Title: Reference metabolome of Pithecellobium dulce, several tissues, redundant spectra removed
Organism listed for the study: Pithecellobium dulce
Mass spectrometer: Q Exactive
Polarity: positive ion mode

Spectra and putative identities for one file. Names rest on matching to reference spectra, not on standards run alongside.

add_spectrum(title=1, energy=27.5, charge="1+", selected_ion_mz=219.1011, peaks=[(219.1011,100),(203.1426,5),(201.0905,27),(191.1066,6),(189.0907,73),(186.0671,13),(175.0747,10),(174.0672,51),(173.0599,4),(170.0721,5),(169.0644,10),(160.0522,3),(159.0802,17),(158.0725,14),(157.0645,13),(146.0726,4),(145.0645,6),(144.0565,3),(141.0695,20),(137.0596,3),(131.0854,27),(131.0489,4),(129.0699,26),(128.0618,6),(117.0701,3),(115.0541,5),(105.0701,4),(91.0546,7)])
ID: Ion formula C13H15O3+; adduct and structure open. Confidence 1.00.
Peak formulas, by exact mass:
- 91.0546: C7H7+
- 105.0701: C8H9+
- 115.0541: C9H7+
- 129.0699: C10H9+ (C3H6O3 lost)
- 131.0489: C9H7O+ (C4H8O2 lost)
- 131.0854: C10H11+ (C3H4O3 lost)
- 141.0695: C11H9+ (C2H6O3 lost)
- 145.0645: C10H9O+ (C3H6O2 lost)
- 157.0645: C11H9O+ (C2H6O2 lost)
- 158.0725: C11H10O+•
- 159.0802: C11H11O+ (C2H4O2 lost)
- 169.0644: C12H9O+ (CH6O2 lost)
- 173.0599: C11H9O2+ (C2H6O lost)
- 174.0672: C11H10O2+•
- 175.0747: C11H11O2+ (C2H4O lost)
- 186.0671: C12H10O2+•
- 189.0907: C12H13O2+ (CH2O lost)
- 191.1066: C12H15O2+ (CO lost)
- 201.0905: C13H13O2+ (H2O lost)
- 219.1011: precursor

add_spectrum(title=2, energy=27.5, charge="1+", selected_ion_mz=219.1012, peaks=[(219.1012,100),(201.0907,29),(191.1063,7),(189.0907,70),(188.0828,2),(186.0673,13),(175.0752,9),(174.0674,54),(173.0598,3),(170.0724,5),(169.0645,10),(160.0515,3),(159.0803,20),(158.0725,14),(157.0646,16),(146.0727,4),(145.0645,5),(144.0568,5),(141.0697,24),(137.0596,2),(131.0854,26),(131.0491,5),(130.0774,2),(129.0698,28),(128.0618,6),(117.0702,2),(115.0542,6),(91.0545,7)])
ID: Ion formula C13H15O3+; adduct and structure open. Confidence 1.00.
Peak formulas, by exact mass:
- 91.0545: C7H7+
- 115.0542: C9H7+
- 129.0698: C10H9+ (C3H6O3 lost)
- 131.0491: C9H7O+ (C4H8O2 lost)
- 131.0854: C10H11+ (C3H4O3 lost)
- 141.0697: C11H9+ (C2H6O3 lost)
- 145.0645: C10H9O+ (C3H6O2 lost)
- 157.0646: C11H9O+ (C2H6O2 lost)
- 158.0725: C11H10O+•
- 159.0803: C11H11O+ (C2H4O2 lost)
- 169.0645: C12H9O+ (CH6O2 lost)
- 173.0598: C11H9O2+ (C2H6O lost)
- 174.0674: C11H10O2+•
- 175.0752: C11H11O2+ (C2H4O lost)
- 186.0673: C12H10O2+•
- 189.0907: C12H13O2+ (CH2O lost)
- 191.1063: C12H15O2+ (CO lost)
- 201.0907: C13H13O2+ (H2O lost)
- 219.1012: precursor

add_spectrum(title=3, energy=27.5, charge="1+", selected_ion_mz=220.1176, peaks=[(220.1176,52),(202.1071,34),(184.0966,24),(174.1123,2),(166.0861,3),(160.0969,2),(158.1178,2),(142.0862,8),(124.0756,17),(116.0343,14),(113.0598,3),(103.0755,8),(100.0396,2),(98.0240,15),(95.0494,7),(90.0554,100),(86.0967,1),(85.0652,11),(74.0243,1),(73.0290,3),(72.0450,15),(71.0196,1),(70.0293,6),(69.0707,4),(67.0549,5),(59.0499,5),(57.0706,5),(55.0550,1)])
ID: [M+H]+ of pantothenic acid (C9H17NO5); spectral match. CC(C)(CO)C(O)C(=O)NCCC(=O)O.
Peak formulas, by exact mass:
- 57.0706: C4H9+
- 59.0499: C3H7O+
- 67.0549: C5H7+
- 69.0707: C5H9+
- 70.0293: C3H4NO+
- 72.0450: C3H6NO+
- 73.0290: C3H5O2+
- 74.0243: C2H4NO2+
- 85.0652: C5H9O+
- 86.0967: C5H12N+
- 90.0554: C3H8NO2+
- 95.0494: C6H7O+
- 98.0240: C4H4NO2+
- 100.0396: C4H6NO2+
- 103.0755: C5H11O2+
- 113.0598: C6H9O2+
- 116.0343: C4H6NO3+
- 124.0756: C7H10NO+ (C2H8O4 lost)
- 142.0862: C7H12NO2+ (C2H6O3 lost)
- 160.0969: C7H14NO3+ (C2H4O2 lost)
- 166.0861: C9H12NO2+ (3 H2O lost)
- 174.1123: C8H16NO3+ (CH2O2 lost)
- 184.0966: C9H14NO3+ (2 H2O lost)
- 202.1071: C9H16NO4+ (H2O lost)
- 220.1176: precursor

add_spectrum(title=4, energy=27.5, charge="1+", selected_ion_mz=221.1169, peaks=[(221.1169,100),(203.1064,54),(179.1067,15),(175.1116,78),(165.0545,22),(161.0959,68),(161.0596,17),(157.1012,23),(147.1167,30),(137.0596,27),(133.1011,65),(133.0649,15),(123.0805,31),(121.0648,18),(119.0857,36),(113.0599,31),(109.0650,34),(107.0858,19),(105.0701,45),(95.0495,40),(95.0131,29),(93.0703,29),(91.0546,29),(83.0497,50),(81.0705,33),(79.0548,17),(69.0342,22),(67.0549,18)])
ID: Likely formula C13H16O3 ([M+H]+, ion C13H17O3+). Confidence 0.72.
Peak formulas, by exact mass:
- 67.0549: C5H7+
- 69.0342: C4H5O+
- 79.0548: C6H7+
- 81.0705: C6H9+
- 83.0497: C5H7O+
- 91.0546: C7H7+
- 93.0703: C7H9+
- 95.0131: C5H3O2+
- 95.0495: C6H7O+
- 105.0701: C8H9+
- 107.0858: C8H11+
- 109.0650: C7H9O+
- 113.0599: C6H9O2+
- 119.0857: C9H11+
- 121.0648: C8H9O+
- 123.0805: C8H11O+ (C5H6O2 lost)
- 133.0649: C9H9O+ (C4H8O2 lost)
- 133.1011: C10H13+ (C3H4O3 lost)
- 137.0596: C8H9O2+ (C5H8O lost)
- 147.1167: C11H15+ (C2H2O3 lost)
- 157.1012: C12H13+ (CH2O2 + H2O lost)
- 161.0596: C10H9O2+ (C3H8O lost)
- 161.0959: C11H13O+ (C2H4O2 lost)
- 165.0545: C9H9O3+ (C4H8 lost)
- 175.1116: C12H15O+ (CH2O2 lost)
- 179.1067: C11H15O2+ (C2H2O lost)
- 203.1064: C13H15O2+ (H2O lost)
- 221.1169: precursor

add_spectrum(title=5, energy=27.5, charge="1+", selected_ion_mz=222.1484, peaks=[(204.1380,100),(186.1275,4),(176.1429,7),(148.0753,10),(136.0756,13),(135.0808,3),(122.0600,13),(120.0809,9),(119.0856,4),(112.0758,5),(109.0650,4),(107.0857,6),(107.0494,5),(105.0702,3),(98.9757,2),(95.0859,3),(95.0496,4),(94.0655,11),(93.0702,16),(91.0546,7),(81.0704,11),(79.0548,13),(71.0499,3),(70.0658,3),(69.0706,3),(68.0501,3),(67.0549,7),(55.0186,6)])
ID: Ion formula C13H20NO2+; adduct and structure open. Confidence 0.99.
Peak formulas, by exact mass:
- 55.0186: C3H3O+
- 67.0549: C5H7+
- 79.0548: C6H7+
- 81.0704: C6H9+
- 91.0546: C7H7+
- 93.0702: C7H9+
- 94.0655: C6H8N+
- 107.0494: C7H7O+
- 107.0857: C8H11+
- 112.0758: C6H10NO+
- 120.0809: C8H10N+
- 122.0600: C7H8NO+
- 136.0756: C8H10NO+ (C5H10O lost)
- 148.0753: C9H10NO+ (C4H10O lost)
- 176.1429: C12H18N+ (CH2O2 lost)
- 186.1275: C13H16N+ (2 H2O lost)
- 204.1380: C13H18NO+ (H2O lost)

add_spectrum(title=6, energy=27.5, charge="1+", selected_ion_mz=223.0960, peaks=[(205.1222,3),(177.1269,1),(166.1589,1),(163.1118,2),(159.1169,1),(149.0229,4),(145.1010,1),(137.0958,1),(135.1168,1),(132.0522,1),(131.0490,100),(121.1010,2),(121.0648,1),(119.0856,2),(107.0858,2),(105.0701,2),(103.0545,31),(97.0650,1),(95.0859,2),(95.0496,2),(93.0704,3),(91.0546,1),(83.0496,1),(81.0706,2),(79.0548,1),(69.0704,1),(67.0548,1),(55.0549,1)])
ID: Likely formula C12H14O4 ([M+H]+, ion C12H15O4+). Confidence 0.99.
Possible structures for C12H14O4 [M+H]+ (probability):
- 2,3-dihydroxypropyl (E)-3-phenylprop-2-enoate, O=C(C=Cc1ccccc1)OCC(O)CO 28%
- coniferyl acetate, COc1cc(C=CCOC(C)=O)ccc1O 4%
- 2,3-dihydroxypropyl 2-phenylprop-2-enoate, C=C(C(=O)OCC(O)CO)c1ccccc1 4%
- something else 64%
Peak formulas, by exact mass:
- 103.0545: C8H7+
- 131.0490: C9H7O+ (C3H8O3 lost)

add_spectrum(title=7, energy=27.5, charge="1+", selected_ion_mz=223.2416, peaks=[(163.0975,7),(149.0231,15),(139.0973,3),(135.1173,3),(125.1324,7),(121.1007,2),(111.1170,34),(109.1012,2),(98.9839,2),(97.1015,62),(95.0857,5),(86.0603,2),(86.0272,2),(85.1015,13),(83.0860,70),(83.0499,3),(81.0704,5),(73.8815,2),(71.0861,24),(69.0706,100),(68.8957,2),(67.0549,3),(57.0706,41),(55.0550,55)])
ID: Ion formula C16H31+; adduct and structure open. Confidence 1.00.
Peak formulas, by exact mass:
- 55.0550: C4H7+
- 57.0706: C4H9+
- 69.0706: C5H9+
- 71.0861: C5H11+
- 81.0704: C6H9+
- 83.0860: C6H11+
- 85.1015: C6H13+
- 95.0857: C7H11+
- 97.1015: C7H13+
- 111.1170: C8H15+
- 125.1324: C9H17+ (C7H14 lost)

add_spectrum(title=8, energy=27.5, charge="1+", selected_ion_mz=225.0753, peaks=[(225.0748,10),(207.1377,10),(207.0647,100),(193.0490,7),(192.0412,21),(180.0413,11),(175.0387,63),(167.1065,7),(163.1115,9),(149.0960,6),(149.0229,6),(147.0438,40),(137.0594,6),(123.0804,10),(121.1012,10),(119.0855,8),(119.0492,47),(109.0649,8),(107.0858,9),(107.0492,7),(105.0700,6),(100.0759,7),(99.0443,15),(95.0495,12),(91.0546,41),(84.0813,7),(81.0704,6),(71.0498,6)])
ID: C11H12O5, [M+H]+: Sinapic acid or an isomer (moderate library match). COc1cc(C=CC(=O)O)cc(OC)c1O.
Peak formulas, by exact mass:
- 91.0546: C7H7+
- 95.0495: C6H7O+
- 107.0492: C7H7O+
- 119.0492: C8H7O+
- 147.0438: C9H7O2+ (C2H6O3 lost)
- 149.0229: C8H5O3+ (C3H8O2 lost)
- 175.0387: C10H7O3+ (CH6O2 lost)
- 192.0412: C10H8O4+•
- 207.0647: C11H11O4+ (H2O lost)
- 225.0748: precursor

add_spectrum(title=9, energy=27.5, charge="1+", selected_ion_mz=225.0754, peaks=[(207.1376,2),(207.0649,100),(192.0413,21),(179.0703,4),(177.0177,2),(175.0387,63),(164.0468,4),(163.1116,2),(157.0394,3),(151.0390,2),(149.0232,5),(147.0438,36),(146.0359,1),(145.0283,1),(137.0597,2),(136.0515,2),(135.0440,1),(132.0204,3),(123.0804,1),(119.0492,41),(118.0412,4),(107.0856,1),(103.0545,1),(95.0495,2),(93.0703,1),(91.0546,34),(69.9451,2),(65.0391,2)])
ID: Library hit: Sinapic acid; C11H12O5; [M+H]+; COc1cc(C=CC(=O)O)cc(OC)c1O. (Cinnamic acids and derivatives).
Peak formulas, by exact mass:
- 65.0391: C5H5+
- 91.0546: C7H7+ benzyl/tropylium
- 95.0495: C6H7O+
- 103.0545: C8H7+
- 119.0492: C8H7O+
- 135.0440: C8H7O2+ (C3H6O3 lost)
- 145.0283: C9H5O2+ (C2H8O3 lost)
- 147.0438: C9H7O2+ coumaroyl acylium
- 149.0232: C8H5O3+ (C3H8O2 lost)
- 175.0387: C10H7O3+ (CH6O2 lost)
- 177.0177: C9H5O4+ (C2H8O lost)
- 179.0703: C10H11O3+ (CH2O2 lost)
- 192.0413: C10H8O4+•
- 207.0649: C11H11O4+ (H2O lost)

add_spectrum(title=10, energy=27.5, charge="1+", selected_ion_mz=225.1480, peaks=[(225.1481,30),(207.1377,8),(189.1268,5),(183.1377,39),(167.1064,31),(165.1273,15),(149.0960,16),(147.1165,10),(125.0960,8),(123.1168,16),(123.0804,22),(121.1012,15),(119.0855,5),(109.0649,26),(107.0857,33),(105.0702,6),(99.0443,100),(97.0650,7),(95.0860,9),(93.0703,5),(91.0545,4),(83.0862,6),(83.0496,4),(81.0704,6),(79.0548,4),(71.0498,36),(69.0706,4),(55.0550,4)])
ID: Ion formula C13H21O3+; adduct and structure open. Confidence 1.00.
Peak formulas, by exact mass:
- 55.0550: C4H7+
- 69.0706: C5H9+
- 71.0498: C4H7O+
- 81.0704: C6H9+
- 83.0862: C6H11+
- 91.0545: C7H7+
- 93.0703: C7H9+
- 95.0860: C7H11+
- 97.0650: C6H9O+
- 99.0443: C5H7O2+
- 105.0702: C8H9+
- 107.0857: C8H11+
- 109.0649: C7H9O+
- 119.0855: C9H11+
- 121.1012: C9H13+
- 123.0804: C8H11O+
- 123.1168: C9H15+
- 125.0960: C8H13O+
- 147.1165: C11H15+ (C2H6O3 lost)
- 149.0960: C10H13O+ (C3H8O2 lost)
- 165.1273: C11H17O+ (C2H4O2 lost)
- 167.1064: C10H15O2+ (C3H6O lost)
- 183.1377: C11H19O2+ (C2H2O lost)
- 189.1268: C13H17O+ (2 H2O lost)
- 207.1377: C13H19O2+ (H2O lost)
- 225.1481: precursor

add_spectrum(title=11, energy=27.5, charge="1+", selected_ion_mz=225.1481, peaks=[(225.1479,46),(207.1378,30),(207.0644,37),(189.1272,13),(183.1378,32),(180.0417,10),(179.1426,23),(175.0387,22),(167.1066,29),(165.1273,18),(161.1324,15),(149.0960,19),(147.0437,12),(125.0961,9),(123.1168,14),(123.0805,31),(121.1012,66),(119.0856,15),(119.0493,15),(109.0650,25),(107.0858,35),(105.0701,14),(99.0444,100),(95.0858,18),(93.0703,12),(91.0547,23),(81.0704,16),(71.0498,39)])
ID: Ion formula C13H21O3+; adduct and structure open. Confidence 1.00.
Peak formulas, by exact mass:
- 71.0498: C4H7O+
- 81.0704: C6H9+
- 91.0547: C7H7+
- 93.0703: C7H9+
- 95.0858: C7H11+
- 99.0444: C5H7O2+
- 105.0701: C8H9+
- 107.0858: C8H11+
- 109.0650: C7H9O+
- 119.0493: C8H7O+
- 119.0856: C9H11+
- 121.1012: C9H13+
- 123.0805: C8H11O+
- 123.1168: C9H15+
- 125.0961: C8H13O+
- 149.0960: C10H13O+ (C3H8O2 lost)
- 161.1324: C12H17+ (CH2O2 + H2O lost)
- 165.1273: C11H17O+ (C2H4O2 lost)
- 167.1066: C10H15O2+ (C3H6O lost)
- 179.1426: C12H19O+ (CH2O2 lost)
- 183.1378: C11H19O2+ (C2H2O lost)
- 189.1272: C13H17O+ (2 H2O lost)
- 207.1378: C13H19O2+ (H2O lost)
- 225.1479: precursor

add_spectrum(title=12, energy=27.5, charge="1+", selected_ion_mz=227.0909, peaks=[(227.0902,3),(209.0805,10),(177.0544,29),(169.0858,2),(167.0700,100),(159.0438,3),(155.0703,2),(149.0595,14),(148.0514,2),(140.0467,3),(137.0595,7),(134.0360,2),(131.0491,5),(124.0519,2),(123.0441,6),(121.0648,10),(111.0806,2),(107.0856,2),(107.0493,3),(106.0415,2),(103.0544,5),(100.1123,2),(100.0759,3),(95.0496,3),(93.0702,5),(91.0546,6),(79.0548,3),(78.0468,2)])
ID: Likely formula C11H14O5 ([M+H]+, ion C11H15O5+). Confidence 0.96.
Peak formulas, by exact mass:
- 91.0546: C7H7+
- 93.0702: C7H9+
- 103.0544: C8H7+
- 121.0648: C8H9O+
- 123.0441: C7H7O2+
- 131.0491: C9H7O+ (C2H8O4 lost)
- 137.0595: C8H9O2+ (C3H6O3 lost)
- 149.0595: C9H9O2+ (C2H6O3 lost)
- 167.0700: C9H11O3+ (C2H4O2 lost)
- 177.0544: C10H9O3+ (CH6O2 lost)
- 209.0805: C11H13O4+ (H2O lost)
- 227.0902: precursor

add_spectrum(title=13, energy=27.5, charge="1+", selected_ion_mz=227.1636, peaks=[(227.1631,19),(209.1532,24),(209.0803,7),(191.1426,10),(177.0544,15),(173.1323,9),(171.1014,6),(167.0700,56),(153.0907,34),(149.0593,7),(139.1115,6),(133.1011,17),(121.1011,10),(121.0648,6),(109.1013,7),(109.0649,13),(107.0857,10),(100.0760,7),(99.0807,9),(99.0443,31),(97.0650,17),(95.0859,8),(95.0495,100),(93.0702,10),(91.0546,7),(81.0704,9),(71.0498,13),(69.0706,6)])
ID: Likely formula C13H22O3 ([M+H]+, ion C13H23O3+). Confidence 0.90.
Peak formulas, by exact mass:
- 69.0706: C5H9+
- 71.0498: C4H7O+
- 81.0704: C6H9+
- 91.0546: C7H7+
- 93.0702: C7H9+
- 95.0495: C6H7O+
- 95.0859: C7H11+
- 97.0650: C6H9O+
- 99.0443: C5H7O2+
- 99.0807: C6H11O+
- 107.0857: C8H11+
- 109.0649: C7H9O+
- 109.1013: C8H13+
- 121.0648: C8H9O+
- 121.1011: C9H13+
- 133.1011: C10H13+ (C3H10O3 lost)
- 139.1115: C9H15O+ (C4H8O2 lost)
- 153.0907: C9H13O2+ (C4H10O lost)
- 171.1014: C9H15O3+ (C4H8 lost)
- 173.1323: C13H17+ (3 H2O lost)
- 191.1426: C13H19O+ (2 H2O lost)
- 209.1532: C13H21O2+ (H2O lost)
- 227.1631: precursor

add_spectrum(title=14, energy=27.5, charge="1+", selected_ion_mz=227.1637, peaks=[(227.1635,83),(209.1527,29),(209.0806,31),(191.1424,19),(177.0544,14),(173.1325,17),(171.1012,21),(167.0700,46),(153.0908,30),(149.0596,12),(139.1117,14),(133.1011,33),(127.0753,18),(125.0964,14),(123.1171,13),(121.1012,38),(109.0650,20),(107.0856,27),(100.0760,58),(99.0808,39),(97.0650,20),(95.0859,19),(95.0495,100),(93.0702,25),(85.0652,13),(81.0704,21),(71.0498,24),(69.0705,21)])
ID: Likely formula C13H22O3 ([M+H]+, ion C13H23O3+). Confidence 0.91.
Peak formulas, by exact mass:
- 69.0705: C5H9+
- 71.0498: C4H7O+
- 81.0704: C6H9+
- 85.0652: C5H9O+
- 93.0702: C7H9+
- 95.0495: C6H7O+
- 95.0859: C7H11+
- 97.0650: C6H9O+
- 99.0808: C6H11O+
- 107.0856: C8H11+
- 109.0650: C7H9O+
- 121.1012: C9H13+
- 123.1171: C9H15+
- 125.0964: C8H13O+
- 127.0753: C7H11O2+
- 133.1011: C10H13+ (C3H10O3 lost)
- 139.1117: C9H15O+ (C4H8O2 lost)
- 153.0908: C9H13O2+ (C4H10O lost)
- 171.1012: C9H15O3+ (C4H8 lost)
- 173.1325: C13H17+ (3 H2O lost)
- 191.1424: C13H19O+ (2 H2O lost)
- 227.1635: precursor

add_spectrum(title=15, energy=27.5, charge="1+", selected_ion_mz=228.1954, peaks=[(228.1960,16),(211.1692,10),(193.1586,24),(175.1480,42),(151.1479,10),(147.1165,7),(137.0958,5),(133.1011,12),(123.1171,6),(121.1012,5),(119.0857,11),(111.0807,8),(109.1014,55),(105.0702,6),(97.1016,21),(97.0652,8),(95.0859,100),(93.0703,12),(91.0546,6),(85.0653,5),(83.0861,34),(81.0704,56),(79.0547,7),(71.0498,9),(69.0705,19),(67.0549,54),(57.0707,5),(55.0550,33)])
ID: Ion formula C13H26NO2+; adduct and structure open. Confidence 1.00.
Peak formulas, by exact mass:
- 55.0550: C4H7+
- 57.0707: C4H9+
- 67.0549: C5H7+
- 69.0705: C5H9+
- 71.0498: C4H7O+
- 79.0547: C6H7+
- 81.0704: C6H9+
- 83.0861: C6H11+
- 85.0653: C5H9O+
- 91.0546: C7H7+
- 93.0703: C7H9+
- 95.0859: C7H11+
- 97.0652: C6H9O+
- 97.1016: C7H13+
- 105.0702: C8H9+
- 109.1014: C8H13+
- 111.0807: C7H11O+
- 119.0857: C9H11+
- 121.1012: C9H13+
- 123.1171: C9H15+
- 133.1011: C10H13+ (C3H13NO2 lost)
- 147.1165: C11H15+ (C2H11NO2 lost)
- 151.1479: C11H19+ (C2H7NO2 lost)
- 175.1480: C13H19+ (2 H2O + NH3 lost)
- 193.1586: C13H21O+ (H2O + NH3 lost)
- 211.1692: C13H23O2+ (NH3 lost)
- 228.1960: precursor

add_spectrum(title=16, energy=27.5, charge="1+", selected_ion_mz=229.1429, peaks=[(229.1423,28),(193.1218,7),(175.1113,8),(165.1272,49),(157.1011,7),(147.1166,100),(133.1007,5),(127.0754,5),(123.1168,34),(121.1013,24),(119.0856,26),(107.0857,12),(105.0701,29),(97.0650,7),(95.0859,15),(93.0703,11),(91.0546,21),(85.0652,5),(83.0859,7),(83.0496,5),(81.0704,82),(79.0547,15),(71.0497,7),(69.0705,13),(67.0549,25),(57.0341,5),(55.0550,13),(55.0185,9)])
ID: Lipid FA 12:2;O2 (C12H20O4, [M+H]+), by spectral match.
Peak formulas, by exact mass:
- 55.0185: C3H3O+
- 55.0550: C4H7+
- 57.0341: C3H5O+
- 67.0549: C5H7+
- 69.0705: C5H9+
- 71.0497: C4H7O+
- 79.0547: C6H7+
- 81.0704: C6H9+
- 83.0496: C5H7O+
- 83.0859: C6H11+
- 85.0652: C5H9O+
- 91.0546: C7H7+
- 93.0703: C7H9+
- 95.0859: C7H11+
- 97.0650: C6H9O+
- 105.0701: C8H9+
- 107.0857: C8H11+
- 119.0856: C9H11+
- 121.1013: C9H13+
- 123.1168: C9H15+
- 127.0754: C7H11O2+
- 133.1007: C10H13+ (C2H8O4 lost)
- 147.1166: C11H15+ (CH6O4 lost)
- 157.1011: C12H13+ (H8O4 lost)
- 165.1272: C11H17O+ (CH2O2 + H2O lost)
- 175.1113: C12H15O+ (3 H2O lost)
- 193.1218: C12H17O2+ (2 H2O lost)
- 229.1423: precursor

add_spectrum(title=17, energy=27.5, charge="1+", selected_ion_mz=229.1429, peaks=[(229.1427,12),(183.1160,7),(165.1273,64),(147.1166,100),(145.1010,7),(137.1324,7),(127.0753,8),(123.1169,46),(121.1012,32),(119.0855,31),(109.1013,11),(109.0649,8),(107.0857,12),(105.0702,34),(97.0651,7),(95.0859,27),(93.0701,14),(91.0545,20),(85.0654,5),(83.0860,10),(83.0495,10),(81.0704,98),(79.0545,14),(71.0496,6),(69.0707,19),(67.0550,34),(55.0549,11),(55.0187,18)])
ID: FA 12:2;O2, C12H20O4, [M+H]+ (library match). Belongs to fatty acid.
Peak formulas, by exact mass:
- 55.0187: C3H3O+
- 55.0549: C4H7+
- 67.0550: C5H7+
- 69.0707: C5H9+
- 71.0496: C4H7O+
- 79.0545: C6H7+
- 81.0704: C6H9+
- 83.0495: C5H7O+
- 83.0860: C6H11+
- 85.0654: C5H9O+
- 91.0545: C7H7+
- 93.0701: C7H9+
- 95.0859: C7H11+
- 97.0651: C6H9O+
- 105.0702: C8H9+
- 107.0857: C8H11+
- 109.0649: C7H9O+
- 109.1013: C8H13+
- 119.0855: C9H11+
- 121.1012: C9H13+
- 123.1169: C9H15+
- 127.0753: C7H11O2+
- 137.1324: C10H17+ (C2H4O4 lost)
- 147.1166: C11H15+ (CH6O4 lost)
- 165.1273: C11H17O+ (CH2O2 + H2O lost)
- 229.1427: precursor

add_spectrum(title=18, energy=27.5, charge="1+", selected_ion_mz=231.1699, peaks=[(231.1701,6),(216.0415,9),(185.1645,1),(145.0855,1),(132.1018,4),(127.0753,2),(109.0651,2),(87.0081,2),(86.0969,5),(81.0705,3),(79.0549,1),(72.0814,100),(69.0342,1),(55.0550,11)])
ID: Likely formula C11H22N2O3 ([M+H]+, ion C11H23N2O3+). Likely class: Carboxylic acids and derivatives. Confidence 0.99.
Possible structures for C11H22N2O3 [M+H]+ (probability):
- Valylleucine, CC(C)CC(NC(=O)C(N)C(C)C)C(=O)O 8%
- ValylIsoleucine, CCC(C)C(NC(=O)C(N)C(C)C)C(=O)O 5%
- something else 87%
Peak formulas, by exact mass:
- 55.0550: C4H7+
- 72.0814: C4H10N+
- 86.0969: C5H12N+
- 132.1018: C6H14NO2+ (C5H9NO lost)
- 231.1701: precursor

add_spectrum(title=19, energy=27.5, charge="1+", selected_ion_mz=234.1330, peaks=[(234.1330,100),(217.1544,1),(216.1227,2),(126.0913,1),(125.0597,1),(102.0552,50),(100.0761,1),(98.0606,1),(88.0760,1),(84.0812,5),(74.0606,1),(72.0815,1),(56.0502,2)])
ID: Likely formula C10H19NO5 ([M+H]+, ion C10H20NO5+). Confidence 0.72.
Peak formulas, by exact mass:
- 84.0812: C5H10N+
- 102.0552: C4H8NO2+
- 216.1227: C10H18NO4+ (H2O lost)
- 234.1330: precursor

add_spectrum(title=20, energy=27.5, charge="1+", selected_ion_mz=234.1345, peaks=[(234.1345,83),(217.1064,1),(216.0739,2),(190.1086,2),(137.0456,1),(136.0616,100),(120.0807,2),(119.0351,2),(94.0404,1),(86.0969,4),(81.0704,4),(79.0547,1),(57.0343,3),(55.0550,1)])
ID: Ion formula C11H16N5O+; adduct and structure open. Confidence 0.99.
Peak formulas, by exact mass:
- 81.0704: C6H9+
- 86.0969: C5H12N+
- 136.0616: C5H6N5+ (C6H10O lost)
- 234.1345: precursor

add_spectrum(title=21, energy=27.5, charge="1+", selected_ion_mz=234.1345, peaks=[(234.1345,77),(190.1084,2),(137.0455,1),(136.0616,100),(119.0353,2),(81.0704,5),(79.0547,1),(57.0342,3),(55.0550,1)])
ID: Ion formula C11H16N5O+; adduct and structure open. Likely class: Imidazopyrimidines. Confidence 0.99.
Peak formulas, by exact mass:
- 81.0704: C6H9+
- 136.0616: C5H6N5+ (C6H10O lost)
- 234.1345: precursor

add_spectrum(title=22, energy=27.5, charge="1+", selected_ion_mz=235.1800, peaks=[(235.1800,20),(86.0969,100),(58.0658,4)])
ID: Likely formula C14H22N2O ([M+H]+, ion C14H23N2O+). Confidence 0.99.
Peak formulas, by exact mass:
- 86.0969: C5H12N+
- 235.1800: precursor
